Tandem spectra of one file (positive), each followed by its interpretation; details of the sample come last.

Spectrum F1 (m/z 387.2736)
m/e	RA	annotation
57.0703	49	C4H9+
67.0545	31	C5H7+
69.0701	67	C5H9+
71.0857	32	C5H11+
81.0699	57	C6H9+
83.0856	65	C6H11+
85.1012	24	C6H13+
93.0698	25	C7H9+
95.0855	63	C7H11+
97.1011	73	C7H13+
105.0698	26	C8H9+
107.0855	22	C8H11+
109.1011	39	C8H13+
111.1168	35	C8H15+
119.0854	65	C9H11+
121.1011	32	C9H13+
123.1168	21	C9H15+
133.1011	79	C10H13+
135.1168	22	C10H15+
147.1168	49	C11H15+
151.0753	35	C9H11O2+
161.1323	34	C12H17+
165.0910	53	C10H13O2+
175.1477	23	C13H19+
179.1066	39	C11H15O2+
219.2107	25	C16H27+
231.2105	24
245.2260	100	C18H29+
255.2105	26	C19H27+
263.2364	29	C18H31O+
273.2208	29	C19H29O+
291.2312	81	C19H31O2+ (loss of C2H8O4)
301.2153	48	C20H29O2+ (loss of CH10O4)
309.2416	32	C19H33O3+ (loss of C2H6O3)
319.2263	56	C20H31O3+ (loss of CH8O3)
355.2478	64	C20H35O5+ (loss of CH4O)
Assignment: Ion C21H39O6+, likely [M+H]+ of C21H38O6; structure open. Retention time: 306 s.
Structure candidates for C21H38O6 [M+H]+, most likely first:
Isorangiformic acid, CCCCCCCCCCCCCCC(C(=O)O)C(CC(=O)O)C(=O)OC, p=4%
2-(2-methoxy-2-oxoethyl)-3-tetradecylbutanedioic acid, CCCCCCCCCCCCCCC(C(=O)O)C(CC(=O)OC)C(=O)O, p=4%
Rangiformic acid, CCCCCCCCCCCCCCC(C(=O)OC)C(CC(=O)O)C(=O)O, p=4%
not listed, p=88%

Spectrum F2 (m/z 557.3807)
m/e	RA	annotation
55.0548	2
80.9482	4
81.0703	3	C6H9+
89.0602	3
174.8379	4
293.3153	3
397.1156	3
497.3608	66	C30H50NaO4+ (loss of C2H4O2)
522.6918	3
557.3815	100	C32H54NaO6+ precursor
Assignment: Ion formula C32H54NaO6+; adduct and structure open. Retention time: 323 s.
Structure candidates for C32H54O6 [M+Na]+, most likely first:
CC(=O)OC1CC2C3(C)CCC(O)C(C)(C)C3CCC2(C)C2(C)CCC(O)(C3(C)CCC(C(C)(C)O)O3)C12, p=8%
CC(=O)OC1CC2C(C)(CCC(O)C2(C)C)C2=CCC3(C)C(C(C)CC(O)C(O)C(C)(C)O)CCC3(C)C21, p=5%
not listed, p=87%

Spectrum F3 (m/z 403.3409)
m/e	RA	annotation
55.0547	13	C4H7+
57.0339	7	C3H5O+
57.0703	53	C4H9+
67.0545	40	C5H7+
69.0701	22	C5H9+
71.0859	13	C5H11+
79.0543	15	C6H7+
80.9480	11
81.0700	85	C6H9+
83.0855	31	C6H11+
85.0647	16	C5H9O+
91.0542	13	C7H7+
93.0697	26	C7H9+
95.0855	100	C7H11+
97.0646	12	C6H9O+
97.1012	7	C7H13+
99.0804	12	C6H11O+
105.0698	16	C8H9+
107.0858	30	C8H11+
109.1011	54	C8H13+
119.0849	10	C9H11+
121.1013	47	C9H13+
123.1166	24	C9H15+
127.1120	31	C8H15O+
129.0181	7
133.1009	14	C10H13+
135.1166	34	C10H15+
137.1326	16	C10H17+
141.1273	14	C9H17O+
147.1168	18	C11H15+
148.0753	12
149.1328	15	C11H17+
163.1477	13	C12H19+
331.2993	32	C23H39O+ (loss of H8O4)
349.3101	77	C23H41O2+ (loss of 3 H2O)
350.3123	12
Assignment: Ion C23H47O5+, likely [M+H]+ of C23H46O5; structure open. Class: Fatty Acyls. Retention time: 325 s.

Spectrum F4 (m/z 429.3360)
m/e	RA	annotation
55.0546	5	C4H7+
57.0703	19	C4H9+
67.0546	4	C5H7+
69.0702	100	C5H9+
81.0700	7	C6H9+
83.0856	32	C6H11+
93.0699	7	C7H9+
95.0855	9	C7H11+
107.0855	9	C8H11+
109.1011	5	C8H13+
119.0853	3	C9H11+
121.1010	5	C9H13+
125.1324	11	C9H17+
133.1013	5	C10H13+
135.1168	6	C10H15+
139.0753	4
145.1012	6	C11H13+
147.1166	5	C11H15+
149.1326	5	C11H17+
157.1012	4	C12H13+
159.1166	4	C12H15+
171.1167	3	C13H15+
173.0959	8
175.1115	5	C12H15O+
185.1327	3
191.1065	14
241.1950	15	C18H25+
251.1786	5
269.1894	5	C19H25O+
285.1842	5	C19H25O2+
287.1998	6	C19H27O2+
365.2839	3
393.3144	7	C28H41O+ (loss of 2 H2O)
411.3253	10	C28H43O2+ (loss of H2O)
Assignment: [M+H]+ of C28H44O3. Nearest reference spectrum Ergosterol peroxide, CC(C)C(C)C=CC(C)C1CCC2C1(C)CCC1C23C=CC2(CC(O)CCC12C)OO3; the fit is partial, so an isomer is as likely. Retention time: 326 s.

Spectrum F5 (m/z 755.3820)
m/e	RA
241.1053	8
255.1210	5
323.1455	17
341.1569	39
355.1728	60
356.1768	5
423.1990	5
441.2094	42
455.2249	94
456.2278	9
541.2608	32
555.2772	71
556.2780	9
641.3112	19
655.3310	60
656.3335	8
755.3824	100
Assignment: No annotation. Retention time: 323 s.

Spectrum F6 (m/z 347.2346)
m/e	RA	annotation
55.0547	11	C4H7+
67.0545	64	C5H7+
69.0702	20	C5H9+
71.0858	11	C5H11+
79.0543	11	C6H7+
81.0700	100	C6H9+
83.0856	14	C6H11+
93.0698	23	C7H9+
95.0855	96	C7H11+
97.1011	10	C7H13+
99.0804	12	C6H11O+
105.0699	9	C8H9+
107.0854	20	C8H11+
109.1011	50	C8H13+
119.0855	11	C9H11+
121.1011	23	C9H13+
123.1167	29	C9H15+
131.0855	13	C10H11+
133.1010	12	C10H13+
135.1167	23	C10H15+
137.1323	15	C10H17+
145.1010	10	C11H13+
147.1168	23	C11H15+
149.0961	8	C10H13O+
149.1325	14	C11H17+
151.1481	9	C11H19+
159.1168	12	C12H15+
161.1327	8	C12H17+
163.1117	8	C11H15O+
163.1481	9	C12H19+
165.1274	10	C11H17O+
173.1323	15	C13H17+
243.2104	18	C18H27+
261.2207	17	C18H29O+ (loss of C2H7KO)
279.2312	30	C18H31O2+ (loss of C2H5K)
293.2466	13	C19H33O2+ (loss of CH3K)
Assignment: Best formula C20H36O2 as [M+K]+; not identified further. Retention time: 313 s.

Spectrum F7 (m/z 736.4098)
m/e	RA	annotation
55.0546	8	C4H7+
73.0650	100	C4H9O+
83.0491	4	C5H7O+
119.0701	7	C5H11O3+
145.1222	59	C8H17O2+
173.1171	7	C9H17O3+
191.1276	10	C9H19O4+
201.1119	33	C10H17O4+
219.1226	12	C10H19O5+
301.1637	18	C15H25O6+
319.1745	5	C15H27O7+
401.2167	3
Assignment: Ion C35H62NO15+, likely [M+NH4]+ of C35H58O15; structure open. Class: Carboxylic acids and derivatives. Retention time: 314 s.
Structure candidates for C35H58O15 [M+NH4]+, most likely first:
CC(C)C(O)C(=O)OC(C(=O)OC(C(=O)OC(C(=O)OC(C(=O)OC(C(=O)OC(C(=O)O)C(C)C)C(C)C)C(C)C)C(C)C)C(C)C)C(C)C (in silico), p=22%
not listed, p=78%

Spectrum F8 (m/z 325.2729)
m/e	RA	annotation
55.0547	18	C4H7+
57.0703	5	C4H9+
67.0546	44	C5H7+
69.0702	46	C5H9+
71.0494	6	C4H7O+
80.9479	49
81.0700	100	C6H9+
82.9449	14
83.0857	22	C6H11+
85.0648	16	C5H9O+
87.0440	12	C4H7O2+
91.0541	6	C7H7+
93.0697	18	C7H9+
95.0854	72	C7H11+
97.1013	12	C7H13+
105.0697	12	C8H9+
107.0853	17	C8H11+
109.1011	30	C8H13+
116.9719	17
119.0857	11	C9H11+
121.1011	18	C9H13+
123.1167	21	C9H15+
135.1171	12	C10H15+
137.1324	16	C10H17+
139.9880	33
141.1275	13	C9H17O+
145.1012	7	C11H13+
147.1168	13	C11H15+
149.1327	5	C11H17+
151.1477	5	C11H19+
163.1109	5	C11H15O+
173.1326	12	C13H17+
227.1437	5
293.2159	5
293.2474	26	C19H33O2+ (loss of CH4O)
325.2737	24	C20H37O3+ precursor
Assignment: Ion formula C20H37O3+; adduct and structure open. Retention time: 327 s.

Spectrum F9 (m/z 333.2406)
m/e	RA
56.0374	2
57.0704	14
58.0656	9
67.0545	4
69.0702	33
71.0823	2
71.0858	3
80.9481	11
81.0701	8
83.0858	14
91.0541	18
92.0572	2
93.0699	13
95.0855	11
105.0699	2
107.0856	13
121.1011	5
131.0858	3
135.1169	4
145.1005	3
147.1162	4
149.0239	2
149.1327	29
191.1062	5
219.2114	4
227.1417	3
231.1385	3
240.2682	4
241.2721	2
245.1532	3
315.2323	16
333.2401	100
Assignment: No annotation. Retention time: 319 s.

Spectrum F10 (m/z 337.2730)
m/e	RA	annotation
55.0547	20	C4H7+
57.0339	19	C3H5O+
57.0703	8	C4H9+
67.0545	44	C5H7+
69.0702	43	C5H9+
71.0857	6	C5H11+
79.0543	12	C6H7+
81.0700	64	C6H9+
82.9448	2
83.0856	30	C6H11+
91.0539	6	C7H7+
93.0698	18	C7H9+
95.0855	65	C7H11+
97.0648	5	C6H9O+
97.1011	17	C7H13+
105.0697	8	C8H9+
107.0854	15	C8H11+
109.1012	28	C8H13+
111.0806	4	C7H11O+
111.1169	6	C8H15+
119.0856	8	C9H11+
121.1011	14	C9H13+
123.1168	17	C9H15+
133.1012	10	C10H13+
135.1171	8	C10H15+
137.1323	6	C10H17+
147.1167	6	C11H15+
149.1323	5	C11H17+
151.1484	2
161.1328	9	C12H17+
163.1482	5	C12H19+
175.1481	7	C13H19+
245.2259	7	C18H29+ (loss of C3H8O3)
263.2363	7	C18H31O+ (loss of C3H6O2)
319.2982	2
337.2733	100	C21H37O3+ precursor
Assignment: Ion formula C21H37O3+; adduct and structure open. Retention time: 303 s.

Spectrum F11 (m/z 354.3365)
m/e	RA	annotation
55.0548	40	C4H7+
57.0703	57	C4H9+
67.0546	41	C5H7+
69.0701	75	C5H9+
71.0858	39	C5H11+
73.0287	21	C3H5O2+
80.9479	38
81.0700	94	C6H9+
83.0856	94	C6H11+
85.1013	11	C6H13+
89.0597	26
90.9768	11
93.0700	9	C7H9+
95.0854	97	C7H11+
97.1012	100	C7H13+
103.0753	21	C5H11O2+
107.0856	11	C8H11+
109.1011	51	C8H13+
111.0804	10	C7H11O+
111.1170	42	C8H15+
119.0853	22	C9H11+
121.1013	47	C9H13+
123.1167	32	C9H15+
125.1324	11	C9H17+
133.1012	25	C10H13+
135.1171	31	C10H15+
147.1166	23	C11H15+
161.1321	8	C12H17+
175.1484	13	C13H19+
177.1635	8	C13H21+
301.2877	30	C22H37+ (loss of 2 H2O + NH3)
308.8994	65
319.2991	39	C22H39O+ (loss of H2O + NH3)
331.9177	8
336.3278	11	C22H42NO+ (loss of H2O)
354.3355	9	C22H44NO2+ precursor
Assignment: Ion formula C22H44NO2+; adduct and structure open. Retention time: 327 s.

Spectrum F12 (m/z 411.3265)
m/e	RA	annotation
55.0547	3
57.0703	20	C4H9+
67.0547	6	C5H7+
69.0701	100	C5H9+
71.0859	3
80.9481	3
81.0700	16	C6H9+
83.0856	36	C6H11+
93.0699	8	C7H9+
95.0855	14	C7H11+
105.0699	9	C8H9+
107.0856	12	C8H11+
109.1011	13	C8H13+
119.0858	8	C9H11+
121.1010	10	C9H13+
123.1170	7	C9H15+
125.1327	8	C9H17+
131.0853	14	C10H11+
133.1011	10	C10H13+
135.1171	6	C10H15+
145.1011	18	C11H13+
147.1172	6	C11H15+
157.1014	8	C12H13+
159.1172	7	C12H15+
161.1327	6	C12H17+
163.1123	8	C11H15O+
173.0961	12	C12H13O+
175.1128	5
199.1485	6	C15H19+
227.1442	3
251.1783	11	C19H23+
269.1892	11	C19H25O+
375.2527	11
375.3016	4
393.3148	35	C28H41O+ (loss of H2O)
411.3230	79	C28H43O2+ precursor
Assignment: Ion formula C28H43O2+; adduct and structure open. Class: Steroids and steroid derivatives. Retention time: 317 s.

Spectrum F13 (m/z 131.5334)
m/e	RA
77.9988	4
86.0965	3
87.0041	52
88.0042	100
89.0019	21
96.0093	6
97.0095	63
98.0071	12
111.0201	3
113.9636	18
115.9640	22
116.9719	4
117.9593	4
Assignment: Not annotated. Retention time: 317 s.

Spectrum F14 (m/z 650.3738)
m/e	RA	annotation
55.0547	9	C4H7+
69.0701	19	C5H9+
73.0650	100	C4H9O+
83.0491	4	C5H7O+
87.0804	41	C5H11O+
91.0754	8	C4H11O2+
119.0702	22	C5H11O3+
133.0854	6	C6H13O3+
145.1222	55	C8H17O2+
159.1379	35	C9H19O2+
173.1171	19	C9H17O3+
187.1331	6	C10H19O3+
191.1277	23	C9H19O4+
201.1120	31	C10H17O4+
205.1434	8	C10H21O4+
215.1278	15	C11H19O4+
219.1225	26	C10H19O5+
233.1382	8	C11H21O5+
273.1682	5	C14H25O5+
301.1635	20	C15H25O6+
315.1795	9	C16H27O6+
319.1744	8	C15H27O7+
447.3470	4
Assignment: Ion C31H56NO13+, likely [M+NH4]+ of C31H52O13; structure open. Retention time: 304 s.

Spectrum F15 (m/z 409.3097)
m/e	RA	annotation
57.0703	35	C4H9+
67.0546	8	C5H7+
69.0701	86	C5H9+
71.0857	31	C5H11+
80.9479	9
81.0699	25	C6H9+
83.0856	27	C6H11+
85.1011	23	C6H13+
89.0597	11
93.0699	25	C7H9+
95.0854	67	C7H11+
97.1010	26	C7H13+
105.0699	8	C8H9+
107.0855	33	C8H11+
109.1014	25	C8H13+
113.0958	29	C7H13O+
121.1011	13	C9H13+
123.0800	8	C8H11O+
123.1167	8	C9H15+
127.0393	9
131.0855	10	C10H11+
133.1011	8	C10H13+
145.1007	12	C11H13+
147.1160	9	C11H15+
149.1331	10	C11H17+
157.1015	8	C12H13+
163.1481	11	C12H19+
165.1271	10	C11H17O+
171.1159	9	C13H15+
173.0961	11	C12H13O+
195.1184	8
267.1751	43	C19H23O+
268.1819	30	C19H24O+•
277.2153	24	C18H29O2+
391.3011	8	C28H39O+ (loss of H2O)
409.3125	100	C28H41O2+ precursor
Assignment: Ion formula C28H41O2+; adduct and structure open. Class: Steroids and steroid derivatives. Retention time: 319 s.

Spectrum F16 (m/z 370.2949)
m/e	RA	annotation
55.0547	29	C4H7+
57.0703	48	C4H9+
67.0545	54	C5H7+
69.0701	68	C5H9+
71.0858	40	C5H11+
79.0543	23	C6H7+
81.0700	100	C6H9+
83.0855	56	C6H11+
85.1012	27	C6H13+
89.0597	23
91.0540	21	C7H7+
93.0698	47	C7H9+
95.0855	98	C7H11+
97.1012	63	C7H13+
105.0697	39	C8H9+
107.0855	34	C8H11+
109.0647	23	C7H9O+
109.1012	47	C8H13+
111.1167	22	C8H15+
119.0854	71	C9H11+
121.1012	47	C9H13+
123.1167	23	C9H15+
133.1011	70	C10H13+
135.1163	22	C10H15+
147.1167	43	C11H15+
151.0755	20	C9H11O2+
161.1322	23	C12H17+
165.0910	34	C10H13O2+
165.1273	34
175.1483	19
179.1064	18	C11H15O2+
231.2120	17
245.2259	45	C18H29+
246.2295	21
291.2315	21	C19H31O2+ (loss of C2H9NO2)
335.2577	44	C21H35O3+ (loss of H2O + NH3)
Assignment: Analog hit: Isorangiformic acid | CCCCCCCCCCCCCCC(C(=O)O)C(CC(=O)O)C(=O)OC | [M+NH4]+ | delta -34.0055 | -H2O2. That gives C21H36O4 ([M+NH4]+). Suggests H2O2 fewer. The link is tentative. Retention time: 303 s.

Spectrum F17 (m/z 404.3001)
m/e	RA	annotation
57.0703	33	C4H9+
67.0545	18	C5H7+
69.0702	34	C5H9+
71.0858	20	C5H11+
81.0700	38	C6H9+
83.0856	35	C6H11+
93.0698	19	C7H9+
95.0854	41	C7H11+
97.1012	36	C7H13+
105.0700	16	C8H9+
107.0854	19	C8H11+
109.1012	27	C8H13+
111.1167	19	C8H15+
119.0855	26	C9H11+
121.1011	22	C9H13+
123.1166	18	C9H15+
133.1011	41	C10H13+
135.1166	16	C10H15+
147.1165	27	C11H15+
151.0751	15	C9H11O2+
161.1325	16	C12H17+
165.0908	29	C10H13O2+
175.1479	14	C13H19+
179.1064	24	C11H15O2+
219.2105	17	C16H27+
231.2114	13
245.2260	56	C18H29+
263.2364	17	C18H31O+
273.2211	16	C19H29O+
291.2312	57	C19H31O2+
301.2153	38	C20H29O2+
309.2415	19	C19H33O3+ (loss of C2H9NO3)
319.2261	44	C20H31O3+ (loss of CH11NO3)
337.2371	18	C20H33O4+ (loss of CH9NO2)
355.2479	100	C20H35O5+ (loss of CH7NO)
369.2632	93	C21H37O5+ (loss of H2O + NH3)
Assignment: Ion C21H42NO6+, likely [M+NH4]+ of C21H38O6; structure open. Class: Carboxylic acids and derivatives. Retention time: 306 s.

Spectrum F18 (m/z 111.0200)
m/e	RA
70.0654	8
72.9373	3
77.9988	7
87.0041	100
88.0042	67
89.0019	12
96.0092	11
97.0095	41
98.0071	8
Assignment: Unknown. Retention time: 316 s.

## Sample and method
Source given for the study: environmental samples
Acquired on: Q Exactive
Study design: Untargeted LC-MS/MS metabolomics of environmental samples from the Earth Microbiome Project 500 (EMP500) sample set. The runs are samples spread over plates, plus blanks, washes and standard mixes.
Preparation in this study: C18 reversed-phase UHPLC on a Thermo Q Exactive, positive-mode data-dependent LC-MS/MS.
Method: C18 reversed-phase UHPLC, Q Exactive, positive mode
Dataset: EMP 500 Metabolomics
Repository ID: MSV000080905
